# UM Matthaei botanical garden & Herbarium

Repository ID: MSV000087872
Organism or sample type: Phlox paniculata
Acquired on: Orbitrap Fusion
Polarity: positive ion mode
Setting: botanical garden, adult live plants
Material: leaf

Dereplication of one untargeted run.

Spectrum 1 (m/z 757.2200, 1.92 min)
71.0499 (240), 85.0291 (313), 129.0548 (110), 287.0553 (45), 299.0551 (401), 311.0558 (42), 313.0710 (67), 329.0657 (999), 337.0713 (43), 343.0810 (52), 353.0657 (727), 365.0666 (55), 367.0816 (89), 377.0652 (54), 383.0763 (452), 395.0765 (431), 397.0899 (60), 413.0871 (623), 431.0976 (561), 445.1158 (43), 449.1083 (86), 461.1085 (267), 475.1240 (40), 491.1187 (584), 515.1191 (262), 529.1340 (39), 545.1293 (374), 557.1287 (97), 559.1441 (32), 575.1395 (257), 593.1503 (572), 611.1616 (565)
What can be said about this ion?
Composition C33H41O20+; not identified further.
Peak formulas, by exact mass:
  71.0499 C4H7O+
  85.0291 C4H5O2+
  129.0548 C6H9O3+
  287.0553 C15H11O6+
  299.0551 C16H11O6+
  311.0558 C17H11O6+
  313.0710 C17H13O6+
  329.0657 C17H13O7+
  337.0713 C19H13O6+
  343.0810 C18H15O7+
  353.0657 C19H13O7+
  365.0666 C20H13O7+
  367.0816 C20H15O7+
  377.0652 C21H13O7+
  383.0763 C20H15O8+
  395.0765 C21H15O8+
  413.0871 C21H17O9+
  431.0976 C21H19O10+
  449.1083 C21H21O11+
  461.1085 C22H21O11+
  475.1240 C23H23O11+
  491.1187 C23H23O12+
  515.1191 C25H23O12+
  545.1293 C26H25O13+
  575.1395 C27H27O14+ (loss of C6H14O6)
  593.1503 C27H29O15+ (loss of C6H12O5)
  611.1616 C27H31O16+ (loss of C6H10O4)

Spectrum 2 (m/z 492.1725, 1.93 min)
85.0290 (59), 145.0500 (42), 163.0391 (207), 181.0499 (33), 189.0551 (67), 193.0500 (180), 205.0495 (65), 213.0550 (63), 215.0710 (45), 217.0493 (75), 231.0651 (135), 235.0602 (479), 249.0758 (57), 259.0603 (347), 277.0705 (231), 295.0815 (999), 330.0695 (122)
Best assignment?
C20H30NO13+; most likely C20H26O13 as [M+NH4]+. No structure assigned.
Peak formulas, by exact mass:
  85.0290 C4H5O2+
  145.0500 C6H9O4+
  163.0391 C9H7O3+
  189.0551 C11H9O3+
  193.0500 C10H9O4+
  205.0495 C11H9O4+
  213.0550 C13H9O3+
  215.0710 C13H11O3+
  217.0493 C12H9O4+
  231.0651 C13H11O4+
  235.0602 C12H11O5+
  249.0758 C13H13O5+
  259.0603 C14H11O5+
  295.0815 C14H15O7+ (loss of C6H15NO6)

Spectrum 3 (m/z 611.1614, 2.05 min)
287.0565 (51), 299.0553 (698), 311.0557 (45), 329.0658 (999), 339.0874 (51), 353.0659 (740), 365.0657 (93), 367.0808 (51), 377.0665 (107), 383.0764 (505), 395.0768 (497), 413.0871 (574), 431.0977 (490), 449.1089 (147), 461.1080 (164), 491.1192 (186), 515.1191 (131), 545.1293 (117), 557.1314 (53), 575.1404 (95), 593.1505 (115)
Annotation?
Composition C27H31O16+; not identified further. Class: Flavonoids.
Peak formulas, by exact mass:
  287.0565 C15H11O6+
  299.0553 C16H11O6+
  311.0557 C17H11O6+
  329.0658 C17H13O7+
  339.0874 C19H15O6+
  353.0659 C19H13O7+
  367.0808 C20H15O7+
  383.0764 C20H15O8+
  413.0871 C21H17O9+ (loss of C6H14O7)
  431.0977 C21H19O10+ (loss of C6H12O6)
  449.1089 C21H21O11+ (loss of C6H10O5)
  461.1080 C22H21O11+ (loss of C5H10O5)
  491.1192 C23H23O12+ (loss of C4H8O4)
  515.1191 C25H23O12+ (loss of C2H8O4)
  545.1293 C26H25O13+ (loss of CH6O3)
  557.1314 C27H25O13+ (loss of 3 H2O)
  575.1404 C27H27O14+ (loss of 2 H2O)
  593.1505 C27H29O15+ (loss of H2O)

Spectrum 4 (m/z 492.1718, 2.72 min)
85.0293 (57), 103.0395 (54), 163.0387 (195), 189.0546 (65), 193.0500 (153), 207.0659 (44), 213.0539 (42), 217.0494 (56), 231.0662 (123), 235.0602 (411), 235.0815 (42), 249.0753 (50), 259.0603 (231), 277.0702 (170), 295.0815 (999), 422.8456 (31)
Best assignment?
C20H30NO13+; most likely C20H26O13 as [M+NH4]+. No structure assigned.
Peak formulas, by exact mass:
  85.0293 C4H5O2+
  103.0395 C4H7O3+
  163.0387 C9H7O3+
  189.0546 C11H9O3+
  193.0500 C10H9O4+
  207.0659 C11H11O4+
  213.0539 C13H9O3+
  217.0494 C12H9O4+
  231.0662 C13H11O4+
  235.0602 C12H11O5+
  235.0815 C9H15O7+
  249.0753 C13H13O5+
  259.0603 C14H11O5+
  295.0815 C14H15O7+ (loss of C6H15NO6)

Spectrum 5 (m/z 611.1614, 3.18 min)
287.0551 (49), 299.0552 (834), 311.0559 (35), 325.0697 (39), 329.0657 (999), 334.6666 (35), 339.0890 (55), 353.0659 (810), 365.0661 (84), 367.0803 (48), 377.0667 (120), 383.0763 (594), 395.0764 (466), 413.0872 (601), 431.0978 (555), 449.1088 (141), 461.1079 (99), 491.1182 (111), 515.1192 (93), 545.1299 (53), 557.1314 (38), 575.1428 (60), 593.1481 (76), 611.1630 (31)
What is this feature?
Composition C27H31O16+; not identified further.
Peak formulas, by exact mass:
  287.0551 C15H11O6+
  299.0552 C16H11O6+
  329.0657 C17H13O7+
  353.0659 C19H13O7+
  367.0803 C20H15O7+
  383.0763 C20H15O8+
  413.0872 C21H17O9+ (loss of C6H14O7)
  431.0978 C21H19O10+ (loss of C6H12O6)
  449.1088 C21H21O11+ (loss of C6H10O5)
  461.1079 C22H21O11+ (loss of C5H10O5)
  491.1182 C23H23O12+ (loss of C4H8O4)
  515.1192 C25H23O12+ (loss of C2H8O4)
  545.1299 C26H25O13+ (loss of CH6O3)
  575.1428 C27H27O14+ (loss of 2 H2O)
  593.1481 C27H29O15+ (loss of H2O)
  611.1630 precursor
